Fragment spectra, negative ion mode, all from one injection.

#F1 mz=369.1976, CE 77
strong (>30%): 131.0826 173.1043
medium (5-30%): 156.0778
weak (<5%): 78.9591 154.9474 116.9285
Composition C12H26N8NaO4-; not identified further. This ion alone may not settle the call. Confidence 0.92. Observed at 523 s.
Peak formulas, by exact mass: 131.0826 C5H11N2O2-; 156.0778 C6H10N3O2-; 173.1043 C6H13N4O2-

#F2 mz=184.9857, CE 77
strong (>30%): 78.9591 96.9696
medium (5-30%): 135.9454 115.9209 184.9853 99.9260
Composition C3H6O7P-; not identified further. Confidence 1.00. Observed at 500 s.
Peak formulas, by exact mass: 78.9591 O3P-; 96.9696 H2O4P-; 184.9853 precursor

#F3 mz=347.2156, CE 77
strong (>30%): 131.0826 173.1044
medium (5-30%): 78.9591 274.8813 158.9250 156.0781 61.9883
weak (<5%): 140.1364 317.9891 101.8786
Composition C12H27N8O4-; not identified further. Confidence 1.00. Observed at 524 s.
Peak formulas, by exact mass: 131.0826 C5H11N2O2-; 156.0781 C6H10N3O2-; 173.1044 C6H13N4O2-

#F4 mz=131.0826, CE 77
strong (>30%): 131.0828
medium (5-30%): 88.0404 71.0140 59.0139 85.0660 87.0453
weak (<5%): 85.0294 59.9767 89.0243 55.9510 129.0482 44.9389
Composition C5H11N2O2-; not identified further. Confidence 0.95. Observed at 524 s.
Peak formulas, by exact mass: 59.0139 C2H3O2-; 71.0140 C3H3O2-; 85.0294 C4H5O2-; 87.0453 C4H7O2-; 88.0404 C3H6NO2-; 131.0828 precursor

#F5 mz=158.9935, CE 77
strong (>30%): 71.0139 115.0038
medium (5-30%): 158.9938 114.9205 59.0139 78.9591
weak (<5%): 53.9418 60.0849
Composition C5H3O6-; not identified further. Confidence 1.00. Observed at 490 s.
Peak formulas, by exact mass: 59.0139 C2H3O2-; 71.0139 C3H3O2-; 115.0038 C4H3O4-; 158.9938 precursor

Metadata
Species: Mus musculus
MS platform: Thermo orbitrap exploris 240
Sample metadata: treatment: unlabeled BCAA; material: differentiated brown adipocytes; genotype: control (empty vector); chromatography: HILIC; ACQUITY UPLC BEH Amide (100 × 2.1mm, 1.7um)
Study: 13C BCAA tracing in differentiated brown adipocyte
